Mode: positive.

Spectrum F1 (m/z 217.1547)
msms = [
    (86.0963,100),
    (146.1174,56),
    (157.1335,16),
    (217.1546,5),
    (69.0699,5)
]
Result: Likely formula C10H20N2O3 ([M+H]+, ion C10H21N2O3+). Class: Carboxylic acids and derivatives. It comes off at 3.7 min.
Fragment ions: 69.0699: C5H9+; 86.0963: C5H12N+; 146.1174: C7H16NO2+ (loss of C3H5NO); 157.1335: C8H17N2O+ (loss of C2H4O2); 217.1546: C10H21N2O3+ precursor

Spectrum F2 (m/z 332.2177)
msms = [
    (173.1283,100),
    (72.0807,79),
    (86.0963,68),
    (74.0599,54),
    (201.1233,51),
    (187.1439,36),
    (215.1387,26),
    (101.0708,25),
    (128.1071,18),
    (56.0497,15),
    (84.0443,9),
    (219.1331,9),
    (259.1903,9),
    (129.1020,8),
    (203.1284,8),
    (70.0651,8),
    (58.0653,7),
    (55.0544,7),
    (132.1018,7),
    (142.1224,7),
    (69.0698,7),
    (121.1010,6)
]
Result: Likely formula C15H29N3O5 ([M+H]+, ion C15H30N3O5+). It comes off at 3.7 min.
Fragment ions: 55.0544: C4H7+; 56.0497: C3H6N+; 58.0653: C3H8N+; 69.0698: C5H9+; 70.0651: C4H8N+; 72.0807: C4H10N+; 74.0599: C3H8NO+; 84.0443: C4H6NO+; 86.0963: C5H12N+; 101.0708: C4H9N2O+; 121.1010: C9H13+; 128.1071: C7H14NO+; 129.1020: C6H13N2O+; 132.1018: C6H14NO2+; 142.1224: C8H16NO+; 173.1283: C8H17N2O2+; 187.1439: C9H19N2O2+; 201.1233: C9H17N2O3+; 215.1387: C10H19N2O3+; 219.1331: C9H19N2O4+; 259.1903: C14H27O4+ (loss of CH3N3O)
Ranked candidates for C15H29N3O5 [M+H]+: Thr-Val-Ile, CCC(C)C(NC(=O)C(NC(=O)C(N)C(C)O)C(C)C)C(=O)O 21%; Thr-Val-Leu, CC(C)CC(NC(=O)C(NC(=O)C(N)C(C)O)C(C)C)C(=O)O 17%; something else 62%

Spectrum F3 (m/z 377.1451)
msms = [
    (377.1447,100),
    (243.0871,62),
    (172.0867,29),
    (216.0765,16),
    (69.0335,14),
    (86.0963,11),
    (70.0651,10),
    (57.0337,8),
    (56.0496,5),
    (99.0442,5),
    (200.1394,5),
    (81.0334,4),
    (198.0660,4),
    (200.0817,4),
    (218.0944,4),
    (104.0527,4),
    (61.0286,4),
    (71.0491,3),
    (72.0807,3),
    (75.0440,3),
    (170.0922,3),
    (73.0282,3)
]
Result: Level 3: C17H20N4O6 | [M+H]+ | Riboflavin or isomer | Cc1cc2nc3c(=O)[nH]c(=O)nc-3n(CC(O)C(O)C(O)CO)c2cc1C. It comes off at 3.7 min.
Fragment ions: 57.0337: C3H5O+; 61.0286: C2H5O2+; 69.0335: C4H5O+; 71.0491: C4H7O+; 73.0282: C3H5O2+; 75.0440: C3H7O2+; 81.0334: C5H5O+; 99.0442: C5H7O2+; 172.0867: C10H10N3+; 198.0660: C11H8N3O+; 200.0817: C11H10N3O+; 216.0765: C11H10N3O2+; 243.0871: C12H11N4O2+; 377.1447: C17H21N4O6+ precursor

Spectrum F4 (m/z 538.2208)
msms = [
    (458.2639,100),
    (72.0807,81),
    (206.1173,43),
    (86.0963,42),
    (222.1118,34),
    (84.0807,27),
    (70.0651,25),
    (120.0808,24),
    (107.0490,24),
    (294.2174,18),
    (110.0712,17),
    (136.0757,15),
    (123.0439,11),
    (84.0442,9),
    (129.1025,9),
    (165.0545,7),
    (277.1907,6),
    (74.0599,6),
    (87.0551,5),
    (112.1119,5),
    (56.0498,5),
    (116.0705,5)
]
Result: Likely formula C25H35N3O8S ([M+H]+, ion C25H36N3O8S+). It comes off at 3.7 min.
Fragment ions: 56.0498: C3H6N+; 70.0651: C4H8N+; 72.0807: C4H10N+; 74.0599: C3H8NO+; 84.0442: C4H6NO+; 84.0807: C5H10N+; 86.0963: C5H12N+; 87.0551: C3H7N2O+; 107.0490: C7H7O+; 110.0712: C5H8N3+; 112.1119: C7H14N+; 116.0705: C5H10NO2+; 120.0808: C8H10N+; 123.0439: C7H7O2+; 129.1025: C6H13N2O+; 136.0757: C8H10NO+; 165.0545: C9H9O3+; 206.1173: C12H16NO2+; 222.1118: C12H16NO3+; 277.1907: C16H25N2O2+; 294.2174: C16H28N3O2+; 458.2639: C25H36N3O5+ (loss of SO3)

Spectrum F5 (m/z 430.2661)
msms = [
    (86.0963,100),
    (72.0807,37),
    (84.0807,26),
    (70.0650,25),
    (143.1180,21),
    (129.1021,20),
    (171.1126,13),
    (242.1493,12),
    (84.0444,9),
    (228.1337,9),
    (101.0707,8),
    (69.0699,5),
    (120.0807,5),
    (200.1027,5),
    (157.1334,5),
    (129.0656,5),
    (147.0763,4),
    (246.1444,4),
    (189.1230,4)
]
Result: Ion formula C19H36N5O6+; adduct and structure open. This ion alone may not settle the call. It comes off at 3.7 min.
Fragment ions: 69.0699: C5H9+; 70.0650: C4H8N+; 72.0807: C4H10N+; 84.0444: C4H6NO+; 84.0807: C5H10N+; 86.0963: C5H12N+; 101.0707: C4H9N2O+; 120.0807: C8H10N+; 129.0656: C5H9N2O2+; 129.1021: C6H13N2O+; 143.1180: C7H15N2O+; 147.0763: C5H11N2O3+; 157.1334: C8H17N2O+; 171.1126: C8H15N2O2+; 189.1230: C8H17N2O3+; 200.1027: C8H14N3O3+; 228.1337: C10H18N3O3+; 242.1493: C11H20N3O3+; 246.1444: C10H20N3O4+

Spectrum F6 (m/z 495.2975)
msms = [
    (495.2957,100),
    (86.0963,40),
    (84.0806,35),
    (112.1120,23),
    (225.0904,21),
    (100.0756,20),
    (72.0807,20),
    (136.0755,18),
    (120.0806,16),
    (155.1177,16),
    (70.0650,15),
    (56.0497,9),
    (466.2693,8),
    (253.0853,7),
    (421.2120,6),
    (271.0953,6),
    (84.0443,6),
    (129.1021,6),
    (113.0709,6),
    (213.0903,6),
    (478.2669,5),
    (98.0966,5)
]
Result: Likely formula C28H38N4O4 ([M+H]+, ion C28H39N4O4+). Class: Macrolactams. It comes off at 3.8 min.
Fragment ions: 56.0497: C3H6N+; 70.0650: C4H8N+; 72.0807: C4H10N+; 84.0443: C4H6NO+; 84.0806: C5H10N+; 86.0963: C5H12N+; 98.0966: C6H12N+; 100.0756: C5H10NO+; 112.1120: C7H14N+; 113.0709: C5H9N2O+; 120.0806: C8H10N+; 129.1021: C6H13N2O+; 136.0755: C8H10NO+; 155.1177: C8H15N2O+; 213.0903: C14H13O2+; 225.0904: C15H13O2+; 253.0853: C16H13O3+; 271.0953: C16H15O4+; 421.2120: C25H29N2O4+ (loss of C3H10N2); 466.2693: C27H36N3O4+ (loss of CH3N); 495.2957: C28H39N4O4+ precursor
Ranked candidates for C28H38N4O4 [M+H]+: O=C1CC2NCCCNCCCCN(CCCN1)C(=O)CCc1ccc(O)c(c1)Oc1ccc2cc1 (in silico) 17%; O=C1CC2NCCCNCCCCN(CCCN1)C(=O)C(Cc1ccc(O)cc1)c1cc2ccc1O (in silico) 3%; something else 80%

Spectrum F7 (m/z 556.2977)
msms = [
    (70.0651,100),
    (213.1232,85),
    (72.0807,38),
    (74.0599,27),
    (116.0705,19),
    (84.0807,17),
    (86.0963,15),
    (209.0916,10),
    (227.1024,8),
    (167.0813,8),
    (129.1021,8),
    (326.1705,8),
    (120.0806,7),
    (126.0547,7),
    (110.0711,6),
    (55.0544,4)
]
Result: Likely formula C25H41N5O9 ([M+H]+, ion C25H42N5O9+). Class: Polypeptides. It comes off at 3.8 min.
Fragment ions: 55.0544: C4H7+; 70.0651: C4H8N+; 72.0807: C4H10N+; 74.0599: C3H8NO+; 84.0807: C5H10N+; 86.0963: C5H12N+; 110.0711: C5H8N3+; 116.0705: C5H10NO2+; 120.0806: C8H10N+; 126.0547: C6H8NO2+; 129.1021: C6H13N2O+; 167.0813: C8H11N2O2+; 209.0916: C10H13N2O3+; 213.1232: C10H17N2O3+; 227.1024: C10H15N2O4+; 326.1705: C15H24N3O5+
Ranked candidates for C25H41N5O9 [M+H]+: CC(=O)NC(C(=O)NC(C(=O)NC(C(=O)N1CCCC1C(=O)N1CCCC1C(=O)O)C(C)C)C(C)O)C(C)O (in silico) 20%; something else 80%

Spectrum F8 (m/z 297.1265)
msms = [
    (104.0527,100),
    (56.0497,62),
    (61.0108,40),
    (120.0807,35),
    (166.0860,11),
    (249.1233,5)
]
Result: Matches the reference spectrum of H-Met-Phe-OH. Formula C14H20N2O3S, ion [M+H]+, structure CSCCC(N)C(=O)NC(Cc1ccccc1)C(=O)O. It comes off at 3.8 min.
Fragment ions: 56.0497: C3H6N+; 61.0108: C2H5S+; 104.0527: C4H10NS+ (*C(N)CCSC); 120.0807: C8H10N+ phenylalanine immonium; 166.0860: C9H12NO2+ (*NC(Cc1ccccc1)C(=O)O); 249.1233: C13H17N2O3+ (loss of CH4S)

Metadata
Source: Mus musculus
Instrument: Q Exactive
Study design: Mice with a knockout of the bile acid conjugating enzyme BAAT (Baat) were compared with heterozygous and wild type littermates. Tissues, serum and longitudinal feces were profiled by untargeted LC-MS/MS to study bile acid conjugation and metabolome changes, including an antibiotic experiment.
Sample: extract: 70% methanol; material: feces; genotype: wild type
Project: BAAT knockout mouse metabolome
Keywords: Mouse, bile acid, BAAT
